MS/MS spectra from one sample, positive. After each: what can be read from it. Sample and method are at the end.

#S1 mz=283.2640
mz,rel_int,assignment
83.086,59,C6H11+
93.071,70,C7H9+ (C11H26O2 lost)
95.086,74,C7H11+ (C11H24O2 lost)
97.065,48,C6H9O+ (C12H26O lost)
97.103,50,
107.085,89,C8H11+ (C10H24O2 lost)
109.102,64,C8H13+ (C10H22O2 lost)
121.102,100,C9H13+ (C9H22O2 lost)
135.117,100,C10H15+ (C8H20O2 lost)
149.133,58,C11H17+ (C7H18O2 lost)
Annotation: Ion formula C18H35O2+; adduct and structure open. Likely class: Fatty Acyls. Estimated probability 1.00. Retention 540 s.

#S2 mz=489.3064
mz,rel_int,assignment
70.066,16,C4H8N+
120.080,53,
121.085,14,
183.149,100,C10H19N2O+
211.144,48,C11H19N2O2+
217.133,60,C13H17N2O+
245.128,44,C14H17N2O2+
245.186,32,C12H25N2O3+
342.237,51,
489.308,26,precursor
Annotation: Likely formula C26H40N4O5 ([M+H]+, ion C26H41N4O5+). Likely class: Polypeptides. Estimated probability 0.97. Retention 270 s.

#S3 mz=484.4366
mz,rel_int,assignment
85.028,46,C4H5O2+
144.097,7,
184.077,6,
425.361,14,
426.370,5,
484.436,100,precursor
Annotation: Ion formula C29H58NO4+; adduct and structure open. Likely class: Fatty Acyls. Estimated probability 1.00. Retention 568 s.

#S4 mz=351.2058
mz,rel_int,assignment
84.082,2,
93.070,2,
103.053,5,C8H7+
111.090,13,
120.079,4,
121.064,56,C8H9O+
122.068,6,
231.148,66,C14H19N2O+ (C8H8O lost)
232.153,9,
351.206,100,precursor
Annotation: Ion formula C22H27N2O2+; adduct and structure open. Estimated probability 0.99. Retention 242 s.

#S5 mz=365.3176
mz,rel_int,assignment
207.186,1,C13H23N2+ (C9H18O2 lost)
209.202,20,C13H25N2+ (C9H16O2 lost)
210.207,3,
235.181,13,C14H23N2O+ (C8H18O lost)
236.183,1,
253.192,11,C14H25N2O2+ (C8H16 lost)
254.195,2,
347.308,5,C22H39N2O+ (H2O lost)
348.309,2,
365.317,100,precursor
Annotation: Ion formula C22H41N2O2+; adduct and structure open. Estimated probability 0.97. Retention 431 s.

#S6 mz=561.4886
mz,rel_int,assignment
97.101,35,C7H13+
109.101,51,C8H13+
133.100,48,
135.117,35,C10H15+
149.132,40,C11H17+
161.134,39,C12H17+
175.149,48,C13H19+
245.228,96,C18H29+
263.238,100,C18H31O+
561.490,78,precursor
Annotation: Ion formula C36H65O4+; adduct and structure open. Likely class: Fatty Acyls. Estimated probability 1.00. Retention 513 s.

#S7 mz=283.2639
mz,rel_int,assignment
81.070,46,C6H9+
83.086,53,C6H11+
93.070,53,C7H9+ (C11H26O2 lost)
95.086,56,C7H11+ (C11H24O2 lost)
97.101,44,C7H13+ (C11H22O2 lost)
107.086,75,C8H11+ (C10H24O2 lost)
109.101,43,C8H13+ (C10H22O2 lost)
121.101,88,C9H13+ (C9H22O2 lost)
135.117,100,C10H15+ (C8H20O2 lost)
149.133,82,C11H17+ (C7H18O2 lost)
Annotation: Ion formula C18H35O2+; adduct and structure open. Likely class: Fatty Acyls. Estimated probability 1.00. Retention 458 s.

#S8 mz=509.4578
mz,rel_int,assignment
97.101,16,
121.101,24,C9H13+
135.117,31,C10H15+
139.111,17,C9H15O+
149.133,29,C11H17+
163.149,19,C12H19+
219.211,58,C16H27+
237.222,100,C16H29O+
238.225,19,
255.232,19,C16H31O2+
Annotation: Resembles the [M+H]+ spectrum of *OC(CC=CCCCCCCCC(=O)O)CCCCCC with * = one 16:1 acyl chain (m/z 535.4721); the precursor differs by -C2H2. 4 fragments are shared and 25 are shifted. Likely C32H60O4, observed as [M+H]+. The scaffold is a hypothesis. Retention 502 s.

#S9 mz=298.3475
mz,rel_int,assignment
156.175,1,C10H22N+ (C10H22 lost)
158.191,14,C10H24N+ (C10H20 lost)
159.194,1,
184.204,2,
186.222,17,C12H28N+ (C8H16 lost)
187.224,2,
298.348,100,precursor
Annotation: Ion formula C20H44N+; adduct and structure open. Likely class: Organonitrogen compounds. Estimated probability 1.00. Retention 440 s.

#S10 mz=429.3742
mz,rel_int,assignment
90.979,7,
149.095,11,C10H13O+
163.112,14,C11H15O+
165.092,100,C10H13O2+
166.094,16,
177.092,17,C11H13O2+
191.105,8,
205.123,19,C13H17O2+
219.139,9,C14H19O2+
429.374,19,precursor
Annotation: Ion formula C29H49O2+; adduct and structure open. Likely class: Prenol lipids. Estimated probability 0.98. Retention 638 s.
Possible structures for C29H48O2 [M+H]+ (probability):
Cc1c(C)c2c(c(C)c1O)CCC(C)(C=CCC(C)CCCC(C)CCCC(C)C)O2 (0.26)
none of these (0.74)

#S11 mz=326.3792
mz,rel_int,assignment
184.207,3,C12H26N+ (C10H22 lost)
186.223,26,C12H28N+ (C10H20 lost)
187.225,4,
326.379,100,precursor
Annotation: Didecyl-dimethylammonium, CCCCCCCCCC[N+](C)(C)CCCCCCCCCC or a close isomer (C22H48N, [M]+). Likely class: Organonitrogen compounds. Estimated probability 0.96. Retention 476 s.
Possible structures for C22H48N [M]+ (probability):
Didecyl-dimethylammonium, CCCCCCCCCC[N+](C)(C)CCCCCCCCCC (0.96)
none of these (0.04)

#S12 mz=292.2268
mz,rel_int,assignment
105.070,3,C8H9+ (C10H21NO2 lost)
107.073,6,
120.080,13,C8H10N+ (C10H20O2 lost)
121.086,4,
163.135,9,C11H17N+•
176.144,11,C12H18N+ (C6H12O2 lost)
246.222,20,C17H28N+ (CH2O2 lost)
274.216,76,C18H28NO+ (H2O lost)
275.218,11,
292.227,100,precursor
Annotation: Likely formula C18H29NO2 ([M+H]+, ion C18H30NO2+). Estimated probability 0.99. Retention 285 s.

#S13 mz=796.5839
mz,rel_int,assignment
146.983,25,
184.074,100,C5H15NO4P+
591.541,7,
613.519,15,C40H69O4+ (C5H14NO4P lost)
735.528,12,
737.513,13,C42H74O8P+ (C3H9N lost)
738.507,9,C41H73NO8P+ (C4H10 lost)
739.525,9,C42H76O8P+ (C3H7N lost)
794.608,17,
796.583,24,precursor
Annotation: Tentative composition C45H83NO8P+. Retention 607 s.

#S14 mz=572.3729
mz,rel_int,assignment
104.108,19,C5H14NO+
124.999,5,
184.074,100,C5H15NO4P+
185.073,5,
235.084,24,C12H13NO4+•
236.087,3,
258.107,3,
554.362,3,
572.372,33,precursor
Annotation: Fragments are those of a lysophosphatidylcholine. Mass fits LPC 22:4, C30H54NO7P, as [M+H]+. Double-bond position and branching are not determined. Retention 437 s.

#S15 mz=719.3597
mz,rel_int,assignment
120.080,74,
185.092,25,C8H13N2O3+
213.086,59,
233.166,12,C14H21N2O+
360.154,100,
361.157,16,
445.237,16,C29H33O4+
473.236,28,
588.265,21,C28H38N5O9+ (C6H13NO2 lost)
719.363,22,precursor
Annotation: Likely formula C34H50N6O11 ([M+H]+, ion C34H51N6O11+). Likely class: Polypeptides. Estimated probability 0.97. Retention 266 s.

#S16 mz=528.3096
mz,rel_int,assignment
93.069,8,C7H9+
95.085,7,C7H11+
105.070,7,C8H9+
119.087,10,C9H11+
131.086,10,C10H11+
133.100,8,
145.102,7,C11H13+
356.297,8,C24H38NO+ (C3H9O6P lost)
387.289,100,C25H39O3+ (C2H8NO4P lost)
388.293,27,
Annotation: Level 3: LPE 22:5 | C27H46NO7P | [M+H]+. Double-bond position and branching are not determined. Retention 411 s.

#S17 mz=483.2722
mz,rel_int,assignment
83.086,4,
98.985,9,H4O4P+
121.101,3,
135.117,4,
155.010,10,C3H8O5P+
173.021,5,C3H10O6P+
184.073,4,
237.221,4,
311.258,100,C19H35O3+ (C3H9O6P lost)
312.264,25,
Annotation: Likely formula C22H43O9P ([M+H]+, ion C22H44O9P+). Likely class: Glycerophospholipids. Estimated probability 0.96. Retention 396 s.

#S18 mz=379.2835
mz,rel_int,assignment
103.060,1,
121.064,19,C8H9O+
339.221,3,
340.221,2,
357.230,2,
379.283,100,precursor
Annotation: [M+Na]+ of MG 18:1, C21H40O4. This ion alone may not settle the call. Estimated probability 0.91. Retention 515 s.

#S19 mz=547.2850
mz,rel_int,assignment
86.097,9,C5H12N+
127.086,61,
155.081,100,C7H11N2O2+
183.149,15,C10H19N2O+
240.171,11,C12H22N3O2+
246.076,14,C13H12NO4+
250.153,11,
263.101,13,
268.165,13,C13H22N3O3+
280.128,14,
Annotation: Likely formula C26H38N6O7 ([M+H]+, ion C26H39N6O7+). Likely class: Polypeptides. Estimated probability 0.92. Retention 232 s.
Possible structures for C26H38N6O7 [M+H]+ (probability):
CC(C)CC(NC(=O)C1CCCN1C(=O)CN)C(=O)NC(CC(N)=O)C(=O)NC(Cc1ccccc1)C(=O)O (in silico) (0.15)
none of these (0.85)

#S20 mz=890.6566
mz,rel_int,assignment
252.269,9,C17H34N+
264.270,100,C18H34N+
265.271,17,
282.279,16,C18H36NO+
518.529,7,C35H68NO+
530.532,15,C36H68NO+
548.542,59,C36H70NO2+
549.548,29,
872.646,16,C48H90NO12+ (H2O lost)
873.641,7,
Annotation: Likely formula C48H91NO13 ([M+H]+, ion C48H92NO13+). Likely class: Sphingolipids. Estimated probability 0.99. Retention 640 s.

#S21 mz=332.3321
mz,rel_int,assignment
91.055,54,C7H7+
92.057,5,
240.269,100,C16H34N+ (C7H8 lost)
241.273,14,
332.333,93,precursor
Annotation: Benzyl-dimethyl-tetradecylammonium, CCCCCCCCCCCCCC[N+](C)(C)Cc1ccccc1 or a close isomer (C23H42N, [M]+). Likely class: Benzene and substituted derivatives. Estimated probability 0.97. Retention 455 s.
Possible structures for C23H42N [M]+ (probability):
Benzyl-dimethyl-tetradecylammonium, CCCCCCCCCCCCCC[N+](C)(C)Cc1ccccc1 (0.97)
none of these (0.03)

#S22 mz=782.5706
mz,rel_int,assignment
146.981,7,C2H5NaO4P+
184.074,100,
185.075,4,
449.358,3,
577.518,4,
599.501,4,C37H68NaO4+ (C5H14NO4P lost)
600.500,3,
723.491,8,C39H73NaO8P+ (C3H9N lost)
724.486,4,C38H72NNaO8P+ (C4H10 lost)
782.568,11,precursor
Annotation: Ion formula C42H82NNaO8P+; adduct and structure open. Likely class: Glycerophospholipids. Estimated probability 0.97. Retention 498 s.

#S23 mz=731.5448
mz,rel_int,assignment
184.074,25,C9H12O4+•
374.255,2,
377.267,100,
378.271,25,
379.274,2,
Annotation: Ion formula C42H76NaO8+; adduct and structure open. Estimated probability 0.94. Retention 488 s.

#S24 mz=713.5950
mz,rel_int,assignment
121.101,7,C9H13+
135.117,16,C10H15+
151.150,7,
247.242,36,C18H31+
248.247,7,
265.253,100,C18H33O+
266.256,19,
339.291,54,C21H39O3+
340.294,16,
357.303,19,C21H41O4+
Annotation: Ion formula C42H81O8+; adduct and structure open. Likely class: Glycerolipids. Estimated probability 0.99. Retention 516 s.

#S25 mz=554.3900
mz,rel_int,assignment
169.133,52,
183.149,28,C10H19N2O+
185.163,16,
197.127,100,C8H15N5O+•
211.144,69,C11H19N2O2+
245.186,21,C12H25N2O3+
310.210,67,C11H28N5O5+
423.296,23,C22H39N4O4+ (C6H13NO2 lost)
441.304,25,
554.391,28,precursor
Annotation: Likely formula C28H51N5O6 ([M+H]+, ion C28H52N5O6+). Likely class: Polypeptides. Estimated probability 0.99. Retention 265 s.

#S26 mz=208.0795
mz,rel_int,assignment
152.015,7,
165.024,78,C8H7NOS+•
165.996,3,
166.029,6,
167.020,4,
178.032,43,C9H8NOS+ (C2H6 lost)
192.048,19,C10H10NOS+ (CH4 lost)
193.056,22,C10H11NOS+•
194.060,3,
208.079,100,precursor
Annotation: Likely formula C11H13NOS ([M+H]+, ion C11H14NOS+). Estimated probability 0.96. Retention 335 s.

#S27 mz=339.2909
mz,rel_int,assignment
81.071,19,C6H9+
83.086,21,C6H11+
93.070,20,C7H9+
95.085,31,C7H11+
97.101,24,C7H13+
107.086,21,C8H11+
109.101,20,C8H13+
121.102,30,C9H13+
135.117,43,C10H15+
339.290,100,precursor
Annotation: Ion formula C21H39O3+; adduct and structure open. Likely class: Glycerolipids. Estimated probability 1.00. Co-elutes with S24, which gives this ion as a fragment: possibly formed in the source. Retention 514 s.

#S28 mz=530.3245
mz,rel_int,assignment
79.055,5,C6H7+
105.070,6,C8H9+
119.088,6,
131.086,6,C10H11+
133.101,6,C10H13+
145.100,5,
358.312,8,C24H40NO+ (C3H9O6P lost)
389.306,100,C25H41O3+ (C2H8NO4P lost)
390.307,24,
475.279,11,
Annotation: Ion formula C27H49NO7P+; adduct and structure open. Likely class: Glycerophospholipids. Estimated probability 1.00. Retention 429 s.

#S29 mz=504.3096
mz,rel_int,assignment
95.085,8,C7H11+
104.106,6,C5H14NO+
109.101,9,C8H13+
121.102,5,
163.146,4,
184.075,11,
332.294,6,C22H38NO+ (C3H9O6P lost)
333.297,4,
363.290,100,C23H39O3+ (C2H8NO4P lost)
364.294,30,
Annotation: Ion formula C25H47NO7P+; adduct and structure open. Likely class: Glycerophospholipids. Estimated probability 1.00. Retention 414 s.

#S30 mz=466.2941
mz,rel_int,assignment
86.096,5,C5H12N+
97.102,5,C7H13+
104.107,23,C5H14NO+
125.001,10,C2H6O4P+
135.118,5,
184.073,31,C5H15NO4P+
240.097,5,
294.278,20,
325.275,100,C20H37O3+ (C2H8NO4P lost)
326.278,24,
Annotation: Ion formula C22H45NO7P+; adduct and structure open. Likely class: Glycerophospholipids. Estimated probability 1.00. Retention 412 s.

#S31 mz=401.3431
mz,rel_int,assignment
81.071,10,C6H9+
95.086,16,C7H11+
135.117,11,C10H15+
145.102,12,C11H13+
157.100,11,
159.117,18,C12H15+
175.113,25,C12H15O+
365.323,19,
383.333,34,C27H43O+ (H2O lost)
401.343,100,precursor
Annotation: Likely formula C27H44O2 ([M+H]+, ion C27H45O2+). Likely class: Steroids and steroid derivatives. Estimated probability 0.95. Retention 566 s.
Possible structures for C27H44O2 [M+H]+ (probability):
7-Oxocholesterol, CC(C)CCCC(C)C1CCC2C3C(=O)C=C4CC(O)CCC4(C)C3CCC12C (0.30)
CC(C)CCCC(C)C1CCC2C3C(C=O)=C4CC(O)CCC4(C)C3CCC12C (0.05)
alfacalcidol, C=C1C(=CC=C2CCCC3(C)C2CCC3C(C)CCCC(C)C)CC(O)CC1O (0.05)
none of these (0.60)

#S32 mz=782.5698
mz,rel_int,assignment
146.982,89,C2H5NaO4P+
184.074,98,
577.521,35,C37H69O4+
578.526,16,
599.502,55,
600.508,21,
721.516,11,C40H75NaO7P+ (C2H7NO lost)
723.496,63,C39H73NaO8P+ (C3H9N lost)
724.500,29,
782.570,100,precursor
Annotation: Ion formula C42H82NNaO8P+; adduct and structure open. Likely class: Glycerophospholipids. Estimated probability 1.00. Retention 532 s.

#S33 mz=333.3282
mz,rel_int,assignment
122.085,4,C7H10N2+•
123.092,17,C7H11N2+
124.096,1,
135.092,3,C8H11N2+ (C14H30 lost)
136.099,2,
149.107,2,C9H13N2+ (C13H28 lost)
150.112,1,
318.305,4,
319.308,1,
333.328,100,precursor
Annotation: Ion formula C22H41N2+; adduct and structure open. Estimated probability 0.99. Retention 638 s.
Possible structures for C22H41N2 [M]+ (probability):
N,N-dimethyl-1-pentadecylpyridin-1-ium-4-amine, CCCCCCCCCCCCCCC[n+]1ccc(N(C)C)cc1 (0.30)
none of these (0.70)

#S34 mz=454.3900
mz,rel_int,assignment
85.029,42,C4H5O2+
144.101,12,C7H14NO2+
184.074,5,C9H12O4+•
229.217,3,C14H29O2+
395.314,13,
454.390,100,precursor
Annotation: [M+H]+ of CAR 20:1, C27H51NO4 (rule-based lipid annotation). Retention 489 s.

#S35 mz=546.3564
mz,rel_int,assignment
86.097,4,
104.107,20,C5H14NO+
125.000,5,C2H6O4P+
184.074,100,C5H15NO4P+
185.077,7,
237.222,4,C16H29O+
255.234,4,
258.111,3,
528.345,4,
546.357,24,precursor
Annotation: Lipid: LPC 20:3 (C28H52NO7P, [M+H]+). Retention 422 s.

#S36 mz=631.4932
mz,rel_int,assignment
293.210,5,C16H30NaO3+
294.213,1,
295.225,1,C16H32NaO3+
313.278,1,
319.226,1,
339.292,1,
349.234,1,C19H34NaO4+
631.493,100,precursor
Annotation: Tentative composition C37H68NaO6+. Retention 659 s.

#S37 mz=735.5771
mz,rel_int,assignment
184.074,22,C9H12O4+•
349.210,2,
379.284,100,
380.288,26,
381.291,4,
Annotation: Ion formula C42H80NaO8+; adduct and structure open. Likely class: Glycerolipids. Estimated probability 0.95. Retention 510 s.

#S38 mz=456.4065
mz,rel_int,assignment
85.029,33,C4H5O2+
144.104,7,
397.334,14,C24H45O4+ (C3H9N lost)
398.334,4,
456.406,100,precursor
Annotation: Ion formula C27H54NO4+; adduct and structure open. Likely class: Fatty Acyls. Estimated probability 1.00. Retention 522 s.

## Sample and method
Source given for the study: food metagenome
Acquired on: maXis
Run details: material: beef; extract: ethanol; method: C18 reversed-phase UHPLC, maXis Impact, positive mode
Dataset: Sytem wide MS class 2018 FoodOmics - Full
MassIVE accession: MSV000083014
